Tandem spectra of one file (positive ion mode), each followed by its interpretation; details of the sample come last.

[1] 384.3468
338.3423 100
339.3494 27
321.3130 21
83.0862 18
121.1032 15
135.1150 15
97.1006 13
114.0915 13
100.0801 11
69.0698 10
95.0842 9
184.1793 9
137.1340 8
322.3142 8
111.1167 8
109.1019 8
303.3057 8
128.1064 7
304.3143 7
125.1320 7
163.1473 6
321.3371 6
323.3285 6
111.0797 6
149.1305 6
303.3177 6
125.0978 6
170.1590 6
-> C23H46NO3+; most likely C23H45NO3 as [M+H]+. No structure assigned. Eluted at 10.9 min.
Peak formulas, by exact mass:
69.0698 C5H9+
83.0862 C6H11+
97.1006 C7H13+
109.1019 C8H13+
111.0797 C7H11O+
111.1167 C8H15+
114.0915 C6H12NO+
125.1320 C9H17+
128.1064 C7H14NO+
163.1473 C12H19+
303.3057 C22H39+ (loss of CH7NO3)
321.3130 C22H41O+ (loss of CH5NO2)
323.3285 C22H43O+ (loss of CH3NO2)
338.3423 C22H44NO+ (loss of CH2O2)

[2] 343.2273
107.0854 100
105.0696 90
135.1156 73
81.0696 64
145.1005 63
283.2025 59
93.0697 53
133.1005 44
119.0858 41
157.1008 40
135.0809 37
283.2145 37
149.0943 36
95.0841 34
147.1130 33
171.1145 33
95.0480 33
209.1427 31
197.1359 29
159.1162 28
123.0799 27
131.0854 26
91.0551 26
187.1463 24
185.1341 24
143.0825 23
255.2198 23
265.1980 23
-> The ion is C22H31O3+. Eluted at 10.6 min.
Peak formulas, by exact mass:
81.0696 C6H9+
91.0551 C7H7+
93.0697 C7H9+
95.0480 C6H7O+
105.0696 C8H9+
107.0854 C8H11+
119.0858 C9H11+
123.0799 C8H11O+
131.0854 C10H11+
133.1005 C10H13+
135.0809 C9H11O+
135.1156 C10H15+
145.1005 C11H13+
157.1008 C12H13+
159.1162 C12H15+

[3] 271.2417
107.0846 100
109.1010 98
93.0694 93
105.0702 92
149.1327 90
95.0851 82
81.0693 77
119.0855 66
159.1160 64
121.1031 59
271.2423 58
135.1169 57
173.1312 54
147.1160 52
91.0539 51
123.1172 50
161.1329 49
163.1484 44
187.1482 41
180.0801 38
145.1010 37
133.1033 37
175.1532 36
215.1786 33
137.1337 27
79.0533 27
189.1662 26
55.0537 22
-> The ion is C20H31+. Eluted at 10.7 min.
Peak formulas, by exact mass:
55.0537 C4H7+
79.0533 C6H7+
81.0693 C6H9+
91.0539 C7H7+
93.0694 C7H9+
95.0851 C7H11+
105.0702 C8H9+
107.0846 C8H11+
109.1010 C8H13+
119.0855 C9H11+
123.1172 C9H15+
135.1169 C10H15+
145.1010 C11H13+
147.1160 C11H15+
149.1327 C11H17+
159.1160 C12H15+
161.1329 C12H17+
163.1484 C12H19+
173.1312 C13H17+ (loss of C7H14)
187.1482 C14H19+ (loss of C6H12)
215.1786 C16H23+ (loss of C4H8)
271.2423 precursor

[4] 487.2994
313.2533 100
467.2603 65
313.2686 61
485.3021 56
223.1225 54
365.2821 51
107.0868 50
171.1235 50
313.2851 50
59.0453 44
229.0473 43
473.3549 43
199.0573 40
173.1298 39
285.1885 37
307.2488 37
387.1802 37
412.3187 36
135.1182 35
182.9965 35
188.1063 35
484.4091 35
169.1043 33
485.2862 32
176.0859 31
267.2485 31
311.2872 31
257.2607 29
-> Unknown. Eluted at 10.7 min.

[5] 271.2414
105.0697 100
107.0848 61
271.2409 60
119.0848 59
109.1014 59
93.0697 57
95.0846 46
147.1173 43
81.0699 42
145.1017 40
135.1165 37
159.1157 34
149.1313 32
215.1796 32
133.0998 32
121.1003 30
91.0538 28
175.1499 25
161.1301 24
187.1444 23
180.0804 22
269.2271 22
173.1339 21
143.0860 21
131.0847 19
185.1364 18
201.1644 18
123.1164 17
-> The ion is C20H31+. Eluted at 10.7 min.
Peak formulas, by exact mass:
81.0699 C6H9+
91.0538 C7H7+
93.0697 C7H9+
95.0846 C7H11+
105.0697 C8H9+
107.0848 C8H11+
109.1014 C8H13+
119.0848 C9H11+
121.1003 C9H13+
123.1164 C9H15+
131.0847 C10H11+
135.1165 C10H15+
143.0860 C11H11+
145.1017 C11H13+
147.1173 C11H15+
149.1313 C11H17+
159.1157 C12H15+
201.1644 C15H21+ (loss of C5H10)
215.1796 C16H23+ (loss of C4H8)
271.2409 precursor

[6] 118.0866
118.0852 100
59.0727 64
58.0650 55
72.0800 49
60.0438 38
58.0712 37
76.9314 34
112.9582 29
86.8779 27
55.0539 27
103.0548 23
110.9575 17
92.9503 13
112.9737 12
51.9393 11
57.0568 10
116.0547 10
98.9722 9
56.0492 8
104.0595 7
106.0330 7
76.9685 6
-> The ion is C5H12NO2+. Eluted at 10.6 min.
Peak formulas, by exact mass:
55.0539 C4H7+ (loss of CH5NO2)
56.0492 C3H6N+ (loss of C2H6O2)
58.0650 C3H8N+ (loss of C2H4O2)
60.0438 C2H6NO+ (loss of C3H6O)
72.0800 C4H10N+ (loss of CH2O2)
118.0852 precursor

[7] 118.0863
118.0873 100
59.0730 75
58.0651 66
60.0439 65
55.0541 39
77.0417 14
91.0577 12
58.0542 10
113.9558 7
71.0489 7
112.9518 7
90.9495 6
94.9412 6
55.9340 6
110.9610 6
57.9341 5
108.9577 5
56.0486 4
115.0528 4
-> The ion is C5H12NO2+. Eluted at 10.7 min.
Peak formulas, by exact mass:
55.0541 C4H7+ (loss of CH5NO2)
56.0486 C3H6N+ (loss of C2H6O2)
58.0651 C3H8N+ (loss of C2H4O2)
60.0439 C2H6NO+ (loss of C3H6O)
71.0489 C4H7O+ (loss of CH5NO)
118.0873 precursor

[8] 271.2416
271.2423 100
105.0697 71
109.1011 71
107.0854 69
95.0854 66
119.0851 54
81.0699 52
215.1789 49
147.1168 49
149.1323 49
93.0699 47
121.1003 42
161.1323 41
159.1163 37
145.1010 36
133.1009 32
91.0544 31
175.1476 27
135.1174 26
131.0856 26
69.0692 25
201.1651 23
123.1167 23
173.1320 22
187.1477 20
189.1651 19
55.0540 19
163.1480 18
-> The ion is C20H31+. Eluted at 10.8 min.
Peak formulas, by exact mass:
55.0540 C4H7+
69.0692 C5H9+
81.0699 C6H9+
91.0544 C7H7+
93.0699 C7H9+
95.0854 C7H11+
105.0697 C8H9+
107.0854 C8H11+
109.1011 C8H13+
119.0851 C9H11+
121.1003 C9H13+
123.1167 C9H15+
131.0856 C10H11+
133.1009 C10H13+
135.1174 C10H15+
145.1010 C11H13+
147.1168 C11H15+
149.1323 C11H17+
159.1163 C12H15+
161.1323 C12H17+
163.1480 C12H19+
173.1320 C13H17+ (loss of C7H14)
175.1476 C13H19+ (loss of C7H12)
187.1477 C14H19+ (loss of C6H12)
189.1651 C14H21+ (loss of C6H10)
201.1651 C15H21+ (loss of C5H10)
215.1789 C16H23+ (loss of C4H8)
271.2423 precursor

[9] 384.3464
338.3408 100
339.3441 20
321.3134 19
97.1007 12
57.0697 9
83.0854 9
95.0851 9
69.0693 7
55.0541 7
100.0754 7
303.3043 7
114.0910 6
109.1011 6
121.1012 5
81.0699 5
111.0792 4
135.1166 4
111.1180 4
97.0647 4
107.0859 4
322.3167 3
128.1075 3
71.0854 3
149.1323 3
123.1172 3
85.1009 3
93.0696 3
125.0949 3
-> C23H46NO3+; most likely C23H45NO3 as [M+H]+. No structure assigned. Eluted at 11.0 min.
Peak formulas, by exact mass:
55.0541 C4H7+
57.0697 C4H9+
69.0693 C5H9+
81.0699 C6H9+
83.0854 C6H11+
95.0851 C7H11+
97.1007 C7H13+
100.0754 C5H10NO+
109.1011 C8H13+
111.0792 C7H11O+
114.0910 C6H12NO+
121.1012 C9H13+
135.1166 C10H15+
303.3043 C22H39+ (loss of CH7NO3)
321.3134 C22H41O+ (loss of CH5NO2)
338.3408 C22H44NO+ (loss of CH2O2)

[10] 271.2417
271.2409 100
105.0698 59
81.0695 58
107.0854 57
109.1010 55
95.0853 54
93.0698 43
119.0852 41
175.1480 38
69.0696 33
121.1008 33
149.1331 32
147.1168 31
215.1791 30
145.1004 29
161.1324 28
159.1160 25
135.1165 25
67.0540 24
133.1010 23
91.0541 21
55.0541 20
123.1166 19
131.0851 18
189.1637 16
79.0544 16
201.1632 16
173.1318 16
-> The ion is C20H31+. Eluted at 10.8 min.
Peak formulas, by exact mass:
55.0541 C4H7+
67.0540 C5H7+
69.0696 C5H9+
79.0544 C6H7+
81.0695 C6H9+
91.0541 C7H7+
93.0698 C7H9+
95.0853 C7H11+
105.0698 C8H9+
107.0854 C8H11+
109.1010 C8H13+
119.0852 C9H11+
121.1008 C9H13+
123.1166 C9H15+
131.0851 C10H11+
133.1010 C10H13+
135.1165 C10H15+
145.1004 C11H13+
147.1168 C11H15+
149.1331 C11H17+
159.1160 C12H15+
161.1324 C12H17+
173.1318 C13H17+ (loss of C7H14)
175.1480 C13H19+ (loss of C7H12)
189.1637 C14H21+ (loss of C6H10)
201.1632 C15H21+ (loss of C5H10)
215.1791 C16H23+ (loss of C4H8)
271.2409 precursor

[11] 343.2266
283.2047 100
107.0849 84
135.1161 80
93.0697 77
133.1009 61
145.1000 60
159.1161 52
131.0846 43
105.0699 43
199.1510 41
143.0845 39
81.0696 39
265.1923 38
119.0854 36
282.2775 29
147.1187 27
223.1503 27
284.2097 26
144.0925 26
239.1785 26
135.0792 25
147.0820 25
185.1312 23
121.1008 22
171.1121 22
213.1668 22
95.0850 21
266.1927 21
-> The ion is C22H31O3+. Eluted at 10.6 min.
Peak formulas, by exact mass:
81.0696 C6H9+
93.0697 C7H9+
95.0850 C7H11+
105.0699 C8H9+
107.0849 C8H11+
119.0854 C9H11+
121.1008 C9H13+
131.0846 C10H11+
133.1009 C10H13+
135.0792 C9H11O+
135.1161 C10H15+
143.0845 C11H11+
144.0925 C11H12+•
145.1000 C11H13+
159.1161 C12H15+
185.1312 C14H17+
239.1785 C18H23+
283.2047 C20H27O+ (loss of C2H4O2)

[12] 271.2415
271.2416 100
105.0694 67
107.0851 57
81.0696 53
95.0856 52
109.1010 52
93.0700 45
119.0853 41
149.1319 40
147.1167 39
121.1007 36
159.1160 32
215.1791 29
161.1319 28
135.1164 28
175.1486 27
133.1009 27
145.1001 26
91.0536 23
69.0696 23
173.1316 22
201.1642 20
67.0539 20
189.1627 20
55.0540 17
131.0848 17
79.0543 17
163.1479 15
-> The ion is C20H31+. Eluted at 10.8 min.
Peak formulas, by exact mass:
55.0540 C4H7+
67.0539 C5H7+
69.0696 C5H9+
79.0543 C6H7+
81.0696 C6H9+
91.0536 C7H7+
93.0700 C7H9+
95.0856 C7H11+
105.0694 C8H9+
107.0851 C8H11+
109.1010 C8H13+
119.0853 C9H11+
121.1007 C9H13+
131.0848 C10H11+
133.1009 C10H13+
135.1164 C10H15+
145.1001 C11H13+
147.1167 C11H15+
149.1319 C11H17+
159.1160 C12H15+
161.1319 C12H17+
163.1479 C12H19+
173.1316 C13H17+ (loss of C7H14)
175.1486 C13H19+ (loss of C7H12)
189.1627 C14H21+ (loss of C6H10)
201.1642 C15H21+ (loss of C5H10)
215.1791 C16H23+ (loss of C4H8)
271.2416 precursor

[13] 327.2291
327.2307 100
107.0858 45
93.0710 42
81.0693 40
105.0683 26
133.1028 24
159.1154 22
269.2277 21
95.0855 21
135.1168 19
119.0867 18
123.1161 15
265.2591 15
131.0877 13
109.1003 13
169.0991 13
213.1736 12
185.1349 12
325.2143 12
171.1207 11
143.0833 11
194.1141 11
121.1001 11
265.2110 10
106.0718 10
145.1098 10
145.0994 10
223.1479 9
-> The ion is C20H32NaO2+. Another ion of the same compound would help confirm this. Eluted at 10.6 min.
Peak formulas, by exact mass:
81.0693 C6H9+
93.0710 C7H9+
95.0855 C7H11+
107.0858 C8H11+
109.1003 C8H13+
121.1001 C9H13+
123.1161 C9H15+
135.1168 C10H15+
269.2277 C20H29+ (loss of H3NaO2)
327.2307 precursor

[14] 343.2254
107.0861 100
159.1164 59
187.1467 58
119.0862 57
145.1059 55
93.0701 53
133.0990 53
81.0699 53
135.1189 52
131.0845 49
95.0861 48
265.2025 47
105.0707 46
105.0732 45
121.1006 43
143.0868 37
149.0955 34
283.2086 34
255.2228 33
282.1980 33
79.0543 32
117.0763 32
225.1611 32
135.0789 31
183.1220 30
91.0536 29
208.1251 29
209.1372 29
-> The ion is C22H31O3+. Eluted at 10.9 min.
Peak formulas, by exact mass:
79.0543 C6H7+
81.0699 C6H9+
91.0536 C7H7+
93.0701 C7H9+
95.0861 C7H11+
105.0707 C8H9+
107.0861 C8H11+
119.0862 C9H11+
121.1006 C9H13+
131.0845 C10H11+
149.0955 C10H13O+
159.1164 C12H15+
187.1467 C14H19+
208.1251 C16H16+•
282.1980 C20H26O+•

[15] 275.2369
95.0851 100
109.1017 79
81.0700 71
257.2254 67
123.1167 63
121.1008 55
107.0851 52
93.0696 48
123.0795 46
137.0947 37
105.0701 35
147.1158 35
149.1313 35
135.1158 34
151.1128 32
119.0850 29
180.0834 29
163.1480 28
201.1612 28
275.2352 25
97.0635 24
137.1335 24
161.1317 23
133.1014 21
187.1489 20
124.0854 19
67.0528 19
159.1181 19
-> The ion is C19H31O+. Eluted at 10.7 min.
Peak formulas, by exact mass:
81.0700 C6H9+
93.0696 C7H9+
95.0851 C7H11+
97.0635 C6H9O+
105.0701 C8H9+
107.0851 C8H11+
109.1017 C8H13+
119.0850 C9H11+
121.1008 C9H13+
123.0795 C8H11O+
123.1167 C9H15+
133.1014 C10H13+
135.1158 C10H15+
137.1335 C10H17+
147.1158 C11H15+
149.1313 C11H17+
151.1128 C10H15O+
161.1317 C12H17+
163.1480 C12H19+
187.1489 C14H19+ (loss of C5H12O)
257.2254 C19H29+ (loss of H2O)
275.2352 precursor

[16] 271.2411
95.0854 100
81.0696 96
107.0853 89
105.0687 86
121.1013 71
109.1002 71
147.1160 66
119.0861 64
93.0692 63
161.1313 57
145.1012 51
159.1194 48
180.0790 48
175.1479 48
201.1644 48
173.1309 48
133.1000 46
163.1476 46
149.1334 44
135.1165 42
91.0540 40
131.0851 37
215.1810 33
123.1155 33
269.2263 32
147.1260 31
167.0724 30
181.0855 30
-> The ion is C20H31+. Eluted at 10.7 min.
Peak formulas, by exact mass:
81.0696 C6H9+
91.0540 C7H7+
93.0692 C7H9+
95.0854 C7H11+
105.0687 C8H9+
107.0853 C8H11+
109.1002 C8H13+
119.0861 C9H11+
121.1013 C9H13+
123.1155 C9H15+
131.0851 C10H11+
133.1000 C10H13+
135.1165 C10H15+
145.1012 C11H13+
147.1160 C11H15+
149.1334 C11H17+
161.1313 C12H17+
163.1476 C12H19+
175.1479 C13H19+ (loss of C7H12)
201.1644 C15H21+ (loss of C5H10)

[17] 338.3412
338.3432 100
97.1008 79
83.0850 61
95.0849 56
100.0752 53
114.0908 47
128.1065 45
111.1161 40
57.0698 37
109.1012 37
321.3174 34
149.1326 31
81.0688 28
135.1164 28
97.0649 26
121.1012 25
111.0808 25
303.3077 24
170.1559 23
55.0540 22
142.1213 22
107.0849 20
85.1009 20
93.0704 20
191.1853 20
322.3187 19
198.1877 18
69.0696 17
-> The ion is C22H44NO+. Eluted at 11.0 min.
Peak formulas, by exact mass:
55.0540 C4H7+
57.0698 C4H9+
69.0696 C5H9+
81.0688 C6H9+
83.0850 C6H11+
85.1009 C6H13+
93.0704 C7H9+
95.0849 C7H11+
97.0649 C6H9O+
97.1008 C7H13+
100.0752 C5H10NO+
107.0849 C8H11+
109.1012 C8H13+
111.0808 C7H11O+
111.1161 C8H15+
114.0908 C6H12NO+
121.1012 C9H13+
128.1065 C7H14NO+
135.1164 C10H15+
142.1213 C8H16NO+
149.1326 C11H17+
321.3174 C22H41O+ (loss of NH3)
338.3432 precursor

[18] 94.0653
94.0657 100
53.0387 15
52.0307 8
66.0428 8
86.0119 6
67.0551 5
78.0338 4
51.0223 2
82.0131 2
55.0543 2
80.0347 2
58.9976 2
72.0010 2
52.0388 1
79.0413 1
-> The ion is C6H8N+. Eluted at 10.5 min.
Peak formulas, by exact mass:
51.0223 C4H3+ (loss of C2H5N)
53.0387 C4H5+ (loss of C2H3N)
55.0543 C4H7+ (loss of C2HN)
67.0551 C5H7+ (loss of HCN)
78.0338 C5H4N+ (loss of CH4)
94.0657 precursor

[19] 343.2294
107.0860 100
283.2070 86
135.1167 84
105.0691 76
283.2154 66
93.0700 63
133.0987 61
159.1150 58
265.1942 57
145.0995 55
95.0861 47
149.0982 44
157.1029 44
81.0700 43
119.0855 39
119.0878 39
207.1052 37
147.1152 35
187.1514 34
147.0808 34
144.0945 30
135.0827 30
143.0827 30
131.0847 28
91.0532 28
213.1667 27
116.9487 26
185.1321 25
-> The ion is C22H31O3+. Eluted at 10.9 min.
Peak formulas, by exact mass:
81.0700 C6H9+
91.0532 C7H7+
93.0700 C7H9+
95.0861 C7H11+
105.0691 C8H9+
107.0860 C8H11+
119.0855 C9H11+
131.0847 C10H11+
135.1167 C10H15+
144.0945 C11H12+•
147.0808 C10H11O+
185.1321 C14H17+
265.1942 C20H25+ (loss of C2H6O3)
283.2070 C20H27O+ (loss of C2H4O2)

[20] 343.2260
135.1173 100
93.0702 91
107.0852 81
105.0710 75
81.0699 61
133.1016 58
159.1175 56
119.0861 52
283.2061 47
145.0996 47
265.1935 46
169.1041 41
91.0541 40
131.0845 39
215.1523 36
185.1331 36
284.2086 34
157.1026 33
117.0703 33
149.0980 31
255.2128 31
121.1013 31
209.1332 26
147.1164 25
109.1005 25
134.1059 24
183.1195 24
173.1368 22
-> The ion is C22H31O3+. Eluted at 10.9 min.
Peak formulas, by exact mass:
81.0699 C6H9+
91.0541 C7H7+
93.0702 C7H9+
105.0710 C8H9+
107.0852 C8H11+
109.1005 C8H13+
117.0703 C9H9+
119.0861 C9H11+
121.1013 C9H13+
131.0845 C10H11+
133.1016 C10H13+
135.1173 C10H15+
147.1164 C11H15+
159.1175 C12H15+
185.1331 C14H17+
209.1332 C16H17+
265.1935 C20H25+ (loss of C2H6O3)
283.2061 C20H27O+ (loss of C2H4O2)

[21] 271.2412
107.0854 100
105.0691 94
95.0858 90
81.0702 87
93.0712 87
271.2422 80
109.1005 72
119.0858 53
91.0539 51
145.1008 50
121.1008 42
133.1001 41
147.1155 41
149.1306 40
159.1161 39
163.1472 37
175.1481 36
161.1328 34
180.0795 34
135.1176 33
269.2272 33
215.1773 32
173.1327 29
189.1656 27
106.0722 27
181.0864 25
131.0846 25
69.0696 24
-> The ion is C20H31+. Eluted at 11.0 min.
Peak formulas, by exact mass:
69.0696 C5H9+
81.0702 C6H9+
91.0539 C7H7+
95.0858 C7H11+
105.0691 C8H9+
107.0854 C8H11+
109.1005 C8H13+
119.0858 C9H11+
121.1008 C9H13+
131.0846 C10H11+
133.1001 C10H13+
135.1176 C10H15+
145.1008 C11H13+
159.1161 C12H15+
161.1328 C12H17+
163.1472 C12H19+
173.1327 C13H17+ (loss of C7H14)
175.1481 C13H19+ (loss of C7H12)
271.2422 precursor

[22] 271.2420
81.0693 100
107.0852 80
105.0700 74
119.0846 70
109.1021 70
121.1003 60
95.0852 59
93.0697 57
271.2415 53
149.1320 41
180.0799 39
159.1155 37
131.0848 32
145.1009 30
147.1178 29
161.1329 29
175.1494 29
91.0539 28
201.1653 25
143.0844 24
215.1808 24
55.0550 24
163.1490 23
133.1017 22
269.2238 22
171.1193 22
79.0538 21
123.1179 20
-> The ion is C20H31+. Eluted at 11.0 min.
Peak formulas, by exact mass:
55.0550 C4H7+
79.0538 C6H7+
81.0693 C6H9+
91.0539 C7H7+
93.0697 C7H9+
95.0852 C7H11+
105.0700 C8H9+
107.0852 C8H11+
109.1021 C8H13+
119.0846 C9H11+
121.1003 C9H13+
123.1179 C9H15+
131.0848 C10H11+
133.1017 C10H13+
143.0844 C11H11+
145.1009 C11H13+
147.1178 C11H15+
149.1320 C11H17+
159.1155 C12H15+
161.1329 C12H17+
163.1490 C12H19+
215.1808 C16H23+ (loss of C4H8)
271.2415 precursor

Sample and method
Organism: Dictyotales
MS platform: UHPLC-ESI-MS qTof
Study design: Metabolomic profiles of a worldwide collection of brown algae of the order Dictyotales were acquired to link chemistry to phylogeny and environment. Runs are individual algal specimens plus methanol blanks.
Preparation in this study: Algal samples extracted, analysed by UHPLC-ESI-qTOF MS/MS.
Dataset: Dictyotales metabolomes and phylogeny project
